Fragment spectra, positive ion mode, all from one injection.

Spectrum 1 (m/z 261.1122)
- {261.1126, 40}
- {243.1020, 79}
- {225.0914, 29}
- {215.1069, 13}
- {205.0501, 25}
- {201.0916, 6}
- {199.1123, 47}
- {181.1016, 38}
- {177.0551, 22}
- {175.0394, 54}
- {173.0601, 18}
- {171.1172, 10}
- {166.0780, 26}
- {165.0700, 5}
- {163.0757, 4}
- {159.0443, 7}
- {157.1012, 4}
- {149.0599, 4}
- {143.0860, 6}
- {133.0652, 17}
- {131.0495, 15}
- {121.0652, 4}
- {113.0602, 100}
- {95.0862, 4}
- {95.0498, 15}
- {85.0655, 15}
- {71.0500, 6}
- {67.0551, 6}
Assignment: The ion is C15H17O4+. Confidence 1.00. Elutes at 701 s.
Peak assignments: m/z 261.1126 C15H17O4+ precursor; m/z 243.1020 C15H15O3+; m/z 225.0914 C15H13O2+; m/z 215.1069 C14H15O2+; m/z 205.0501 C11H9O4+; m/z 201.0916 C13H13O2+; m/z 199.1123 C14H15O+; m/z 181.1016 C14H13+; m/z 177.0551 C10H9O3+; m/z 175.0394 C10H7O3+; m/z 173.0601 C11H9O2+; m/z 171.1172 C13H15+; m/z 166.0780 C13H10+•; m/z 165.0700 C13H9+; m/z 163.0757 C10H11O2+; m/z 159.0443 C10H7O2+; m/z 149.0599 C9H9O2+; m/z 143.0860 C11H11+; m/z 133.0652 C9H9O+; m/z 131.0495 C9H7O+; m/z 121.0652 C8H9O+; m/z 113.0602 C6H9O2+; m/z 95.0498 C6H7O+; m/z 85.0655 C5H9O+; m/z 71.0500 C4H7O+; m/z 67.0551 C5H7+

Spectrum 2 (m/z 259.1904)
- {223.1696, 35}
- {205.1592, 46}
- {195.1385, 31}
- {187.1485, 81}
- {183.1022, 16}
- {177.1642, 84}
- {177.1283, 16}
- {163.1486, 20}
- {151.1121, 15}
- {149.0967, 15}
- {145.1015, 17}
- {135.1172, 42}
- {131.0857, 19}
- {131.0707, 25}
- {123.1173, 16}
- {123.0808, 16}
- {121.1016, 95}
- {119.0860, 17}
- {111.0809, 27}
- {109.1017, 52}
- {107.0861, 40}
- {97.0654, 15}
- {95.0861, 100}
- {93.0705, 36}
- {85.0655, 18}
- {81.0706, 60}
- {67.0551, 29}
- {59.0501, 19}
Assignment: Likely formula C14H26O4 ([M+H]+, ion C14H27O4+). Confidence 0.88. Elutes at 701 s.
Peak assignments: m/z 223.1696 C14H23O2+; m/z 205.1592 C14H21O+; m/z 195.1385 C12H19O2+; m/z 187.1485 C14H19+; m/z 177.1642 C13H21+; m/z 177.1283 C12H17O+; m/z 163.1486 C12H19+; m/z 145.1015 C11H13+; m/z 135.1172 C10H15+; m/z 131.0857 C10H11+; m/z 131.0707 C6H11O3+; m/z 123.1173 C9H15+; m/z 123.0808 C8H11O+; m/z 121.1016 C9H13+; m/z 119.0860 C9H11+; m/z 111.0809 C7H11O+; m/z 109.1017 C8H13+; m/z 107.0861 C8H11+; m/z 97.0654 C6H9O+; m/z 95.0861 C7H11+; m/z 93.0705 C7H9+; m/z 85.0655 C5H9O+; m/z 81.0706 C6H9+; m/z 67.0551 C5H7+; m/z 59.0501 C3H7O+

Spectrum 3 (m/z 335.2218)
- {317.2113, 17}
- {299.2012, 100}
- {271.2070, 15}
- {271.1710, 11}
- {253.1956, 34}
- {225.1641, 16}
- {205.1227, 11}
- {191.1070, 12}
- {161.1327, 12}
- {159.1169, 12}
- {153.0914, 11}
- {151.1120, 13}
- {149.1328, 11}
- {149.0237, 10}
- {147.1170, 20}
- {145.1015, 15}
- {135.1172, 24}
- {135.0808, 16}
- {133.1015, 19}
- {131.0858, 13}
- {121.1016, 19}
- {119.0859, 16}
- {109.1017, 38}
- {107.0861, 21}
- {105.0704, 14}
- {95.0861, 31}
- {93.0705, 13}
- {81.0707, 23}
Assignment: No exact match. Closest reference: aphidicolin, CC1(CO)C(O)CCC2(C)C1CCC1CC3CC12CCC3(O)CO ([M+H-H2O]+ 321.2424), shifted by +13.9793 (+O -H2). Ion formula C20H31O4+. The link is tentative. Elutes at 702 s.
Peak assignments: m/z 317.2113 C20H29O3+; m/z 299.2012 C20H27O2+; m/z 271.2070 C19H27O+; m/z 225.1641 C17H21+; m/z 161.1327 C12H17+; m/z 159.1169 C12H15+; m/z 149.1328 C11H17+; m/z 147.1170 C11H15+; m/z 145.1015 C11H13+; m/z 135.1172 C10H15+; m/z 135.0808 C9H11O+; m/z 133.1015 C10H13+; m/z 131.0858 C10H11+; m/z 121.1016 C9H13+; m/z 119.0859 C9H11+; m/z 109.1017 C8H13+; m/z 107.0861 C8H11+; m/z 105.0704 C8H9+; m/z 95.0861 C7H11+; m/z 93.0705 C7H9+; m/z 81.0707 C6H9+

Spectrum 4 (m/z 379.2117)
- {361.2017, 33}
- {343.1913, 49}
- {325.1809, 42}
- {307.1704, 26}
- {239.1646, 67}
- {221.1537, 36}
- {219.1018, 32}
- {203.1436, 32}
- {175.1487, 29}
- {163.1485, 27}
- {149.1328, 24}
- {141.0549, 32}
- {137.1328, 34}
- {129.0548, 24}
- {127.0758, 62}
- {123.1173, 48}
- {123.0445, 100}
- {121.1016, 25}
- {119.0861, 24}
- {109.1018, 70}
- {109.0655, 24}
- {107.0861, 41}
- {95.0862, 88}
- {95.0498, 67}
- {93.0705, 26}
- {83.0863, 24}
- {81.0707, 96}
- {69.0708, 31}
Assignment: Level 4: C21H30O6 | [M+H]+. Elutes at 702 s.
Peak assignments: m/z 361.2017 C21H29O5+; m/z 343.1913 C21H27O4+; m/z 325.1809 C21H25O3+; m/z 307.1704 C21H23O2+; m/z 239.1646 C14H23O3+; m/z 221.1537 C14H21O2+; m/z 219.1018 C13H15O3+; m/z 203.1436 C14H19O+; m/z 175.1487 C13H19+; m/z 163.1485 C12H19+; m/z 149.1328 C11H17+; m/z 141.0549 C7H9O3+; m/z 137.1328 C10H17+; m/z 129.0548 C6H9O3+; m/z 127.0758 C7H11O2+; m/z 123.1173 C9H15+; m/z 123.0445 C7H7O2+; m/z 121.1016 C9H13+; m/z 119.0861 C9H11+; m/z 109.1018 C8H13+; m/z 109.0655 C7H9O+; m/z 107.0861 C8H11+; m/z 95.0862 C7H11+; m/z 95.0498 C6H7O+; m/z 93.0705 C7H9+; m/z 83.0863 C6H11+; m/z 81.0707 C6H9+; m/z 69.0708 C5H9+

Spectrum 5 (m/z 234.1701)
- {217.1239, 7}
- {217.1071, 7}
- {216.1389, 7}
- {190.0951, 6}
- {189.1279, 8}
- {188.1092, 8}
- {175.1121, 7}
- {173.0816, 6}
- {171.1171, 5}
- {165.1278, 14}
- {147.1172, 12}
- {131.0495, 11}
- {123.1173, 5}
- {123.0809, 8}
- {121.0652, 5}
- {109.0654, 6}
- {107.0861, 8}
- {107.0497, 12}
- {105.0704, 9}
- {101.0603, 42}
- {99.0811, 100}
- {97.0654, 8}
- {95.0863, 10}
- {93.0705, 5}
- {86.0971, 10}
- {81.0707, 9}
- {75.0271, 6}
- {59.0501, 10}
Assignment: Likely formula C11H20O4 ([M+NH4]+, ion C11H24NO4+). Confidence 0.91. Elutes at 703 s.
Peak assignments: m/z 123.1173 C9H15+; m/z 123.0809 C8H11O+; m/z 121.0652 C8H9O+; m/z 109.0654 C7H9O+; m/z 107.0861 C8H11+; m/z 107.0497 C7H7O+; m/z 105.0704 C8H9+; m/z 101.0603 C5H9O2+; m/z 99.0811 C6H11O+; m/z 97.0654 C6H9O+; m/z 95.0863 C7H11+; m/z 93.0705 C7H9+; m/z 81.0707 C6H9+; m/z 59.0501 C3H7O+

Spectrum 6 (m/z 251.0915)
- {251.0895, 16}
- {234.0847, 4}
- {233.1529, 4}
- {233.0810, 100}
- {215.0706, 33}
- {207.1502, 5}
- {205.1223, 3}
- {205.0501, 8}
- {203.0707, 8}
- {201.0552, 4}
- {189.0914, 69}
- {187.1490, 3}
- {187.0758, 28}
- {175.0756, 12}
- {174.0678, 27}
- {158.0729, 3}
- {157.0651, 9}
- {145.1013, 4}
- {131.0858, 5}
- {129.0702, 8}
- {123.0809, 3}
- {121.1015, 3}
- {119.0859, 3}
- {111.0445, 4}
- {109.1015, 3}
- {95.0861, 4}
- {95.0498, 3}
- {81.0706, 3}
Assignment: Likely formula C13H14O5 ([M+H]+, ion C13H15O5+). Confidence 0.97. Elutes at 704 s.
Peak assignments: m/z 251.0895 C13H15O5+ precursor; m/z 233.0810 C13H13O4+; m/z 215.0706 C13H11O3+; m/z 205.0501 C11H9O4+; m/z 203.0707 C12H11O3+; m/z 201.0552 C12H9O3+; m/z 189.0914 C12H13O2+; m/z 187.0758 C12H11O2+; m/z 175.0756 C11H11O2+; m/z 174.0678 C11H10O2+•; m/z 157.0651 C11H9O+; m/z 131.0858 C10H11+; m/z 129.0702 C10H9+

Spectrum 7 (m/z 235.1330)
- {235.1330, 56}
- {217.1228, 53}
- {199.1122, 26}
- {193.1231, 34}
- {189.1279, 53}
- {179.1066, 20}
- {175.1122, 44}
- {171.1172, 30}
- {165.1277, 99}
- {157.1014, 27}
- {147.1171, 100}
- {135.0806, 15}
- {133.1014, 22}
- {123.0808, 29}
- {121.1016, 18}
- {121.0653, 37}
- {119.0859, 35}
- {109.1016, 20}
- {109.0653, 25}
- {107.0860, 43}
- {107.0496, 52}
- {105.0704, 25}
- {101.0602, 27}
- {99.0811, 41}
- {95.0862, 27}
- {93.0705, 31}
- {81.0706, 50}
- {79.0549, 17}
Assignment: The ion is C14H19O3+. Confidence 1.00. Elutes at 704 s.
Peak assignments: m/z 235.1330 C14H19O3+ precursor; m/z 217.1228 C14H17O2+; m/z 199.1122 C14H15O+; m/z 193.1231 C12H17O2+; m/z 189.1279 C13H17O+; m/z 179.1066 C11H15O2+; m/z 175.1122 C12H15O+; m/z 171.1172 C13H15+; m/z 165.1277 C11H17O+; m/z 157.1014 C12H13+; m/z 147.1171 C11H15+; m/z 135.0806 C9H11O+; m/z 133.1014 C10H13+; m/z 123.0808 C8H11O+; m/z 121.1016 C9H13+; m/z 121.0653 C8H9O+; m/z 119.0859 C9H11+; m/z 109.1016 C8H13+; m/z 109.0653 C7H9O+; m/z 107.0860 C8H11+; m/z 107.0496 C7H7O+; m/z 105.0704 C8H9+; m/z 101.0602 C5H9O2+; m/z 99.0811 C6H11O+; m/z 95.0862 C7H11+; m/z 93.0705 C7H9+; m/z 81.0706 C6H9+; m/z 79.0549 C6H7+

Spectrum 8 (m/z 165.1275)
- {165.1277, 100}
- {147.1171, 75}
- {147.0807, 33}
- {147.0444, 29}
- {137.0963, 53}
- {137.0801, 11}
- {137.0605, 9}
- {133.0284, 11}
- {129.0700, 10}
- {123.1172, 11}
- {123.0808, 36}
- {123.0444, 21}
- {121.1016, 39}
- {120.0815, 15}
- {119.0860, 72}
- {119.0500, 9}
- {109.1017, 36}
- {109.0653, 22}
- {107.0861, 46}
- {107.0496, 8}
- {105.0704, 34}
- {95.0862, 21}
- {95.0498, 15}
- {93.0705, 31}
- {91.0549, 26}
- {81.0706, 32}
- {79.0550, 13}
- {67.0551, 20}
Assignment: Formula only (level 4): ion C11H17O+; adduct uncertain. May be an in-source fragment of scan 7. Elutes at 704 s.
Peak assignments: m/z 165.1277 C11H17O+ precursor; m/z 147.1171 C11H15+; m/z 137.0963 C9H13O+; m/z 123.1172 C9H15+; m/z 123.0808 C8H11O+; m/z 121.1016 C9H13+; m/z 119.0860 C9H11+; m/z 109.1017 C8H13+; m/z 109.0653 C7H9O+; m/z 107.0861 C8H11+; m/z 107.0496 C7H7O+; m/z 105.0704 C8H9+; m/z 95.0862 C7H11+; m/z 95.0498 C6H7O+; m/z 93.0705 C7H9+; m/z 91.0549 C7H7+; m/z 81.0706 C6H9+; m/z 79.0550 C6H7+; m/z 67.0551 C5H7+

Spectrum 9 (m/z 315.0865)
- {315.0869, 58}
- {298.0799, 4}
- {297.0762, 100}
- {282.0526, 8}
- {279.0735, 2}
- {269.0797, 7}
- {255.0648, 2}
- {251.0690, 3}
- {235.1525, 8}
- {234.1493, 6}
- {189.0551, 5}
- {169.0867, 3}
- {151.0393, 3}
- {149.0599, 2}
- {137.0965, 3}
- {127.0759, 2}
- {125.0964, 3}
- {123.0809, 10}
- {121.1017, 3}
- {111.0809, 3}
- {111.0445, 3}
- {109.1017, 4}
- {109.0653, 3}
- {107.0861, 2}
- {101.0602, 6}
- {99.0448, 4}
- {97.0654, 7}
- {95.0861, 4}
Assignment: Likely formula C17H14O6 ([M+H]+, ion C17H15O6+). Confidence 0.86. Elutes at 704 s.
Peak assignments: m/z 315.0869 C17H15O6+ precursor; m/z 297.0762 C17H13O5+; m/z 189.0551 C11H9O3+; m/z 101.0602 C5H9O2+; m/z 97.0654 C6H9O+

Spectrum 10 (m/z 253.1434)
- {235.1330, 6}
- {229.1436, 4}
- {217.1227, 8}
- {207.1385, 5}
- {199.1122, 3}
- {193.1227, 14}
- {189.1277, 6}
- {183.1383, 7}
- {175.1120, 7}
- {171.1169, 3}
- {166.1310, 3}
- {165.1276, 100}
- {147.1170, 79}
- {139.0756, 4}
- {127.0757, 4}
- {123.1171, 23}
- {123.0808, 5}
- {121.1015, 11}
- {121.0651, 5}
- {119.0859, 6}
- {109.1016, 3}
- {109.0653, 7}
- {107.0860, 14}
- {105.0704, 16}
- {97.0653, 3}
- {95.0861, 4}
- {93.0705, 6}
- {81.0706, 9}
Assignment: The ion is C14H21O4+. Confidence 0.99. Elutes at 704 s.
Peak assignments: m/z 235.1330 C14H19O3+; m/z 217.1227 C14H17O2+; m/z 207.1385 C13H19O2+; m/z 193.1227 C12H17O2+; m/z 189.1277 C13H17O+; m/z 183.1383 C11H19O2+; m/z 175.1120 C12H15O+; m/z 165.1276 C11H17O+; m/z 147.1170 C11H15+; m/z 139.0756 C8H11O2+; m/z 123.1171 C9H15+; m/z 123.0808 C8H11O+; m/z 121.1015 C9H13+; m/z 121.0651 C8H9O+; m/z 119.0859 C9H11+; m/z 109.0653 C7H9O+; m/z 107.0860 C8H11+; m/z 105.0704 C8H9+; m/z 95.0861 C7H11+; m/z 93.0705 C7H9+; m/z 81.0706 C6H9+

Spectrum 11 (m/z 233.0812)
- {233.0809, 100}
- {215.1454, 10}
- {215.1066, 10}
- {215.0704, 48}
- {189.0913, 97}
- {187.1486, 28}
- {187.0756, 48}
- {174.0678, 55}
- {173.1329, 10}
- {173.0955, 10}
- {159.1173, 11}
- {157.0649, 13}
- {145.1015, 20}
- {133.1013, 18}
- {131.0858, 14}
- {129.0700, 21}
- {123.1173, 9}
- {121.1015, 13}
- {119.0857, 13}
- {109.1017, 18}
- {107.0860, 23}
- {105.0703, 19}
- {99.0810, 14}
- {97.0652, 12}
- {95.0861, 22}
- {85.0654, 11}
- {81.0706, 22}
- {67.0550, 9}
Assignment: The ion is C13H13O4+. Confidence 1.00. Elutes at 705 s.
Peak assignments: m/z 233.0809 C13H13O4+ precursor; m/z 215.0704 C13H11O3+; m/z 189.0913 C12H13O2+; m/z 187.0756 C12H11O2+; m/z 174.0678 C11H10O2+•; m/z 157.0649 C11H9O+; m/z 145.1015 C11H13+; m/z 133.1013 C10H13+; m/z 131.0858 C10H11+; m/z 129.0700 C10H9+; m/z 119.0857 C9H11+; m/z 105.0703 C8H9+; m/z 97.0652 C6H9O+; m/z 85.0654 C5H9O+; m/z 81.0706 C6H9+; m/z 67.0550 C5H7+

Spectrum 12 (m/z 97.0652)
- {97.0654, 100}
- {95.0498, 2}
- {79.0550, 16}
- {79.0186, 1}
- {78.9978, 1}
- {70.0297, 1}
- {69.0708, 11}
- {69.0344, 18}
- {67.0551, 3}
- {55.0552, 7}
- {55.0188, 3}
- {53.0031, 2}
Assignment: The ion is C6H9O+. Confidence 1.00. Elutes at 706 s.
Peak assignments: m/z 97.0654 C6H9O+ precursor; m/z 79.0550 C6H7+; m/z 69.0708 C5H9+; m/z 69.0344 C4H5O+; m/z 67.0551 C5H7+; m/z 55.0552 C4H7+; m/z 55.0188 C3H3O+; m/z 53.0031 C3HO+

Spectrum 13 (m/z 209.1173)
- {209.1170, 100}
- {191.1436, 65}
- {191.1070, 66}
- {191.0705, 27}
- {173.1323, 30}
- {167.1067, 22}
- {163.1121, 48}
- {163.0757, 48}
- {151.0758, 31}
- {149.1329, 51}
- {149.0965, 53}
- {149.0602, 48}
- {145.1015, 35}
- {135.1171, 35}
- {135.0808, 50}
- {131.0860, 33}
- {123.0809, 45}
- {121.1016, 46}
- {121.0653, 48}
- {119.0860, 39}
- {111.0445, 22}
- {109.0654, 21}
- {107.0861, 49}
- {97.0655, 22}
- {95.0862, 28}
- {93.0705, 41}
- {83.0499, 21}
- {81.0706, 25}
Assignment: The ion is C12H17O3+. Confidence 1.00. Elutes at 706 s.
Candidates for C12H16O3 [M+H]+, with the chance of each: 0.17 Anisyl butyrate, CCCC(=O)OCc1ccc(OC)cc1; 0.03 [(2E,4E,6E)-3,7-dimethyl-8-oxoocta-2,4,6-trienyl] acetate, CC(=O)OCC=C(C)C=CC=C(C)C=O; 0.80 not listed
Peak assignments: m/z 209.1170 C12H17O3+ precursor; m/z 191.1070 C12H15O2+; m/z 167.1067 C10H15O2+; m/z 163.1121 C11H15O+; m/z 163.0757 C10H11O2+; m/z 151.0758 C9H11O2+; m/z 149.0965 C10H13O+; m/z 149.0602 C9H9O2+; m/z 145.1015 C11H13+; m/z 135.1171 C10H15+; m/z 135.0808 C9H11O+; m/z 131.0860 C10H11+; m/z 123.0809 C8H11O+; m/z 121.1016 C9H13+; m/z 121.0653 C8H9O+; m/z 119.0860 C9H11+; m/z 111.0445 C6H7O2+; m/z 109.0654 C7H9O+; m/z 107.0861 C8H11+; m/z 97.0655 C6H9O+; m/z 95.0862 C7H11+; m/z 93.0705 C7H9+; m/z 83.0499 C5H7O+; m/z 81.0706 C6H9+

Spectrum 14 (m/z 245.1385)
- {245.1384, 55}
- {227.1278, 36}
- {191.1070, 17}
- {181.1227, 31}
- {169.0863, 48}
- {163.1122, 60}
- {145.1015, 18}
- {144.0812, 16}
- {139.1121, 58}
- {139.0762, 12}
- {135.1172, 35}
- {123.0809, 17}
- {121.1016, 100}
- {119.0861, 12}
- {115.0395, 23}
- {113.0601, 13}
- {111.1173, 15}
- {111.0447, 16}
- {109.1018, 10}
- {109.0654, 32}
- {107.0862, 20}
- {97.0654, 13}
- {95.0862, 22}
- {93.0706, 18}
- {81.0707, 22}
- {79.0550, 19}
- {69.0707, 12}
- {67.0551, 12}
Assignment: Likely formula C12H20O5 ([M+H]+, ion C12H21O5+). Confidence 0.90. Elutes at 706 s.
Candidates for C12H20O5 [M+H]+, with the chance of each: 0.09 Pandangolide 1a, CC1CCCCCC(O)C(=O)C(O)CC(=O)O1; 0.05 6-[5-(carboxymethyl)oxolan-2-yl]hexanoic acid, O=C(O)CCCCCC1CCC(CC(=O)O)O1; 0.03 O=C(O)CCCCCCCC1OC(=O)CC1O; 0.83 not listed
Peak assignments: m/z 245.1384 C12H21O5+ precursor; m/z 227.1278 C12H19O4+; m/z 191.1070 C12H15O2+; m/z 181.1227 C11H17O2+; m/z 169.0863 C9H13O3+; m/z 163.1122 C11H15O+; m/z 145.1015 C11H13+; m/z 139.1121 C9H15O+; m/z 139.0762 C8H11O2+; m/z 135.1172 C10H15+; m/z 123.0809 C8H11O+; m/z 121.1016 C9H13+; m/z 119.0861 C9H11+; m/z 115.0395 C5H7O3+; m/z 113.0601 C6H9O2+; m/z 111.1173 C8H15+; m/z 111.0447 C6H7O2+; m/z 109.1018 C8H13+; m/z 109.0654 C7H9O+; m/z 107.0862 C8H11+; m/z 97.0654 C6H9O+; m/z 95.0862 C7H11+; m/z 93.0706 C7H9+; m/z 81.0707 C6H9+; m/z 79.0550 C6H7+; m/z 69.0707 C5H9+; m/z 67.0551 C5H7+

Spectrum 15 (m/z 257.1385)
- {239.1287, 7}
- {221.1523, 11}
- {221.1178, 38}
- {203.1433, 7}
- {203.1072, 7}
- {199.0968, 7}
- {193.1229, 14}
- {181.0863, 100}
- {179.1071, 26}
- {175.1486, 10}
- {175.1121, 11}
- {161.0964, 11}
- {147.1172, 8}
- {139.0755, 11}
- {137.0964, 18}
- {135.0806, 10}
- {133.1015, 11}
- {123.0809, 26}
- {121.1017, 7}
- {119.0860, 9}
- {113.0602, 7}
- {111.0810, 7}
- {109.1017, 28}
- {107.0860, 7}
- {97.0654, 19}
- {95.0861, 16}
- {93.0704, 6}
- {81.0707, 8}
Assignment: Likely formula C13H20O5 ([M+H]+, ion C13H21O5+). Confidence 0.76. Elutes at 707 s.
Peak assignments: m/z 239.1287 C13H19O4+; m/z 221.1178 C13H17O3+; m/z 203.1072 C13H15O2+; m/z 199.0968 C10H15O4+; m/z 193.1229 C12H17O2+; m/z 181.0863 C10H13O3+; m/z 179.1071 C11H15O2+; m/z 175.1121 C12H15O+; m/z 161.0964 C11H13O+; m/z 147.1172 C11H15+; m/z 139.0755 C8H11O2+; m/z 137.0964 C9H13O+; m/z 135.0806 C9H11O+; m/z 133.1015 C10H13+; m/z 123.0809 C8H11O+; m/z 121.1017 C9H13+; m/z 119.0860 C9H11+; m/z 113.0602 C6H9O2+; m/z 111.0810 C7H11O+; m/z 109.1017 C8H13+; m/z 107.0860 C8H11+; m/z 97.0654 C6H9O+; m/z 95.0861 C7H11+; m/z 93.0704 C7H9+; m/z 81.0707 C6H9+

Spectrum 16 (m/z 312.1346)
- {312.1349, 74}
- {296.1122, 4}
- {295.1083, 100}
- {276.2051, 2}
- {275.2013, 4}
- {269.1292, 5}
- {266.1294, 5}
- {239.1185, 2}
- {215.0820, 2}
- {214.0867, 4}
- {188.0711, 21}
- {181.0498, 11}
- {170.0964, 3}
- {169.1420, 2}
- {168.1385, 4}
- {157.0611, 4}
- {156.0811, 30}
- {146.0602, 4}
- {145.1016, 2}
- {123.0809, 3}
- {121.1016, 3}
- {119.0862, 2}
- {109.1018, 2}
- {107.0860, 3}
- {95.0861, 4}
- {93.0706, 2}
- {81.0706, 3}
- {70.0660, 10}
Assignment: Likely formula C17H17N3O3 ([M+H]+, ion C17H18N3O3+). Confidence 0.88. Elutes at 707 s.
Peak assignments: m/z 312.1349 C17H18N3O3+ precursor; m/z 295.1083 C17H15N2O3+; m/z 269.1292 C16H17N2O2+; m/z 266.1294 C16H16N3O+; m/z 188.0711 C11H10NO2+; m/z 181.0498 C7H7N3O3+•; m/z 157.0611 C6H9N2O3+; m/z 156.0811 C11H10N+; m/z 146.0602 C9H8NO+; m/z 95.0861 C7H11+; m/z 70.0660 C4H8N+

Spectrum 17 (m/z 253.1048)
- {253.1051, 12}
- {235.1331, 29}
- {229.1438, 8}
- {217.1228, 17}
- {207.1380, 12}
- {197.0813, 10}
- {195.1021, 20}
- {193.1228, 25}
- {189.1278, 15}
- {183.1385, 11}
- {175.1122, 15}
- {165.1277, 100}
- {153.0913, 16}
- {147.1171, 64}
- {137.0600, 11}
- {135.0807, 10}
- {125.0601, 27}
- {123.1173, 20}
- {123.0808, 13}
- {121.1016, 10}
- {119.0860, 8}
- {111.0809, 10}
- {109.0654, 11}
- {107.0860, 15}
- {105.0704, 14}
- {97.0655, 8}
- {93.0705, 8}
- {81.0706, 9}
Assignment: The ion is C11H18NaO5+. Another ion of the same compound would help confirm this. Confidence 0.93. Elutes at 708 s.
Peak assignments: m/z 253.1051 C11H18NaO5+ precursor; m/z 197.0813 C10H13O4+; m/z 195.1021 C11H15O3+; m/z 153.0913 C9H13O2+; m/z 137.0600 C8H9O2+; m/z 135.0807 C9H11O+; m/z 125.0601 C7H9O2+; m/z 123.1173 C9H15+; m/z 123.0808 C8H11O+; m/z 121.1016 C9H13+; m/z 119.0860 C9H11+; m/z 111.0809 C7H11O+; m/z 109.0654 C7H9O+; m/z 107.0860 C8H11+; m/z 105.0704 C8H9+; m/z 97.0655 C6H9O+; m/z 93.0705 C7H9+; m/z 81.0706 C6H9+

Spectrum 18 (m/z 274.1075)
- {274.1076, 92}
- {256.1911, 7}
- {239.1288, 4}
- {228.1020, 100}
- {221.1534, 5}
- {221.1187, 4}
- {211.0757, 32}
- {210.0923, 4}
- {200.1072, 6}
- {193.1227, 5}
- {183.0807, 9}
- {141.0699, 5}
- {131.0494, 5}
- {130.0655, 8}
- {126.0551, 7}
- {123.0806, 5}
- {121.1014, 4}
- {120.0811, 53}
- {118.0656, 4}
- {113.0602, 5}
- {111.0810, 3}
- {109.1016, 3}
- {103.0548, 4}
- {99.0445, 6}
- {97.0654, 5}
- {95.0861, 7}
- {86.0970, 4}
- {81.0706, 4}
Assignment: Likely formula C15H15NO4 ([M+H]+, ion C15H16NO4+). Class: Carboxylic acids and derivatives. Confidence 0.94. Elutes at 708 s.
Peak assignments: m/z 274.1076 C15H16NO4+ precursor; m/z 228.1020 C14H14NO2+; m/z 211.0757 C14H11O2+; m/z 200.1072 C13H14NO+; m/z 183.0807 C13H11O+; m/z 141.0699 C11H9+; m/z 131.0494 C9H7O+; m/z 130.0655 C9H8N+; m/z 126.0551 C6H8NO2+; m/z 123.0806 C8H11O+; m/z 120.0811 C8H10N+; m/z 118.0656 C8H8N+; m/z 113.0602 C6H9O2+; m/z 103.0548 C8H7+; m/z 99.0445 C5H7O2+; m/z 97.0654 C6H9O+; m/z 95.0861 C7H11+; m/z 81.0706 C6H9+

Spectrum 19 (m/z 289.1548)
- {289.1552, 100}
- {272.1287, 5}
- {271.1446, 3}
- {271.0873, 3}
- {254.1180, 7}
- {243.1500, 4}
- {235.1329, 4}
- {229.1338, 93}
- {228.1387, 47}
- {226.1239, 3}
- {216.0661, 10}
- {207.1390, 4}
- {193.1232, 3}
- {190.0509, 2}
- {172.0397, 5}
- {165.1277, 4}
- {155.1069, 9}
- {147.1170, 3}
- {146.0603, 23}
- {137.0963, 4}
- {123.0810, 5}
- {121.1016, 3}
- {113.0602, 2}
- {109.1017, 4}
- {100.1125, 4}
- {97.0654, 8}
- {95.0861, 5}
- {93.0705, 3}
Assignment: Likely formula C16H20N2O3 ([M+H]+, ion C16H21N2O3+). Confidence 0.80. Elutes at 709 s.
Peak assignments: m/z 289.1552 C16H21N2O3+ precursor; m/z 272.1287 C16H18NO3+; m/z 254.1180 C16H16NO2+; m/z 243.1500 C15H19N2O+; m/z 235.1329 C14H19O3+; m/z 229.1338 C14H17N2O+; m/z 228.1387 C15H18NO+; m/z 216.0661 C12H10NO3+; m/z 207.1390 C13H19O2+; m/z 172.0397 C10H6NO2+; m/z 165.1277 C11H17O+; m/z 155.1069 C9H15O2+; m/z 146.0603 C9H8NO+; m/z 137.0963 C9H13O+; m/z 123.0810 C8H11O+; m/z 109.1017 C8H13+; m/z 100.1125 C6H14N+; m/z 97.0654 C6H9O+; m/z 95.0861 C7H11+

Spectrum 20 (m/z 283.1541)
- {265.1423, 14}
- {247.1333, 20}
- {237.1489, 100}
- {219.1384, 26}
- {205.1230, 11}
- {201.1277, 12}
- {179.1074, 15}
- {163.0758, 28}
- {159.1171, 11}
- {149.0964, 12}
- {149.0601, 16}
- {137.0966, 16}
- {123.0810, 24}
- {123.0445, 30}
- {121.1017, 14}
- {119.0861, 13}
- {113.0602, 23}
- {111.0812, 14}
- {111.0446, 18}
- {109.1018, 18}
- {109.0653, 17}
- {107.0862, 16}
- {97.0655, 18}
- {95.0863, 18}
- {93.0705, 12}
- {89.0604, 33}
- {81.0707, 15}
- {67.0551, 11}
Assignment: Likely formula C15H22O5 ([M+H]+, ion C15H23O5+). Confidence 0.98. Elutes at 709 s.
Candidates for C15H22O5 [M+H]+, with the chance of each: 0.08 CCC1C(=O)OC2OC3(C)CCC4CCCC1C42OO3; 0.06 artemisinin, CC1CCC2C(C)C(=O)OC3OC4(C)CCC1C32OO4; 0.03 CC1CCC2C(C)C(=O)OC3OC4CC1C32OC4(C)O; 0.83 not listed
Peak assignments: m/z 247.1333 C15H19O3+; m/z 237.1489 C14H21O3+; m/z 219.1384 C14H19O2+; m/z 205.1230 C13H17O2+; m/z 201.1277 C14H17O+; m/z 179.1074 C11H15O2+; m/z 163.0758 C10H11O2+; m/z 159.1171 C12H15+; m/z 149.0964 C10H13O+; m/z 149.0601 C9H9O2+; m/z 137.0966 C9H13O+; m/z 123.0810 C8H11O+; m/z 123.0445 C7H7O2+; m/z 121.1017 C9H13+; m/z 119.0861 C9H11+; m/z 113.0602 C6H9O2+; m/z 111.0812 C7H11O+; m/z 111.0446 C6H7O2+; m/z 109.1018 C8H13+; m/z 109.0653 C7H9O+; m/z 107.0862 C8H11+; m/z 97.0655 C6H9O+; m/z 95.0863 C7H11+; m/z 93.0705 C7H9+; m/z 89.0604 C4H9O2+; m/z 81.0707 C6H9+; m/z 67.0551 C5H7+

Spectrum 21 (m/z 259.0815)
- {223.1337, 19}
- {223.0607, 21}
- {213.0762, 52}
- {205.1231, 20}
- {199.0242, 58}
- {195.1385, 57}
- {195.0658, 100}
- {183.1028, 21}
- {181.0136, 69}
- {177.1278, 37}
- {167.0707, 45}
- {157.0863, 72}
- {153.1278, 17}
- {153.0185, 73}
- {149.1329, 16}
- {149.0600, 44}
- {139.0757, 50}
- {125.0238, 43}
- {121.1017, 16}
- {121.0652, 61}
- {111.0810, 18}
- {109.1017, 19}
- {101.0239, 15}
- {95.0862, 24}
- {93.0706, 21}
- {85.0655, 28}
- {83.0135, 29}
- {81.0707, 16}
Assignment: The ion is C11H15O7+. Confidence 0.98. Elutes at 709 s.
Peak assignments: m/z 223.0607 C11H11O5+; m/z 213.0762 C10H13O5+; m/z 199.0242 C8H7O6+; m/z 195.0658 C10H11O4+; m/z 181.0136 C8H5O5+; m/z 167.0707 C9H11O3+; m/z 157.0863 C8H13O3+; m/z 153.0185 C7H5O4+; m/z 149.0600 C9H9O2+; m/z 139.0757 C8H11O2+; m/z 125.0238 C6H5O3+; m/z 121.0652 C8H9O+; m/z 111.0810 C7H11O+; m/z 109.1017 C8H13+; m/z 101.0239 C4H5O3+; m/z 95.0862 C7H11+; m/z 93.0706 C7H9+; m/z 85.0655 C5H9O+; m/z 83.0135 C4H3O2+; m/z 81.0707 C6H9+

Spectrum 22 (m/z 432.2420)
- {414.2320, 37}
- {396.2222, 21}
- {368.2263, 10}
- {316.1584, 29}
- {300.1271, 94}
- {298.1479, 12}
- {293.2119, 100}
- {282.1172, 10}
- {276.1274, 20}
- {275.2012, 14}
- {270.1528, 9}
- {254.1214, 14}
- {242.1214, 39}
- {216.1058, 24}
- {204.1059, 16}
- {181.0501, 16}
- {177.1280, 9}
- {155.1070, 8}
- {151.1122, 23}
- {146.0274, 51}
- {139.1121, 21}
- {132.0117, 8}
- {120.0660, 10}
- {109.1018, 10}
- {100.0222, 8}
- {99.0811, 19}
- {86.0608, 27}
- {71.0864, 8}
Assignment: Likely formula C21H37NO6S ([M+H]+, ion C21H38NO6S+). Confidence 0.94. Elutes at 710 s.
Peak assignments: m/z 414.2320 C21H36NO5S+; m/z 396.2222 C21H34NO4S+; m/z 368.2263 C20H34NO3S+; m/z 316.1584 C15H26NO4S+; m/z 300.1271 C14H22NO4S+; m/z 298.1479 C15H24NO3S+; m/z 293.2119 C18H29O3+; m/z 276.1274 C12H22NO4S+; m/z 275.2012 C18H27O2+; m/z 270.1528 C14H24NO2S+; m/z 254.1214 C13H20NO2S+; m/z 242.1214 C12H20NO2S+; m/z 216.1058 C10H18NO2S+; m/z 204.1059 C9H18NO2S+; m/z 181.0501 C9H9O4+; m/z 177.1280 C12H17O+; m/z 155.1070 C9H15O2+; m/z 151.1122 C10H15O+; m/z 146.0274 C5H8NO2S+; m/z 139.1121 C9H15O+; m/z 132.0117 C4H6NO2S+; m/z 120.0660 C4H10NO3+; m/z 109.1018 C8H13+; m/z 100.0222 C4H6NS+; m/z 99.0811 C6H11O+; m/z 86.0608 C4H8NO+; m/z 71.0864 C5H11+

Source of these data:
Organism or sample type: Mus musculus
Mass spectrometer: Q-Exactive
Preparation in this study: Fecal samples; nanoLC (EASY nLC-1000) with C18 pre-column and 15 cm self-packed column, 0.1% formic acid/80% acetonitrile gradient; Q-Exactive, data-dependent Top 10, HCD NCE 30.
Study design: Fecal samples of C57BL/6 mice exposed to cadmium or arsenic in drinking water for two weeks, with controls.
Medium: drinking water
Method: nanoLC Q-Exactive positive DDA
Strain: C57BL/6
Time: 2 weeks exposure
Material: feces
Title: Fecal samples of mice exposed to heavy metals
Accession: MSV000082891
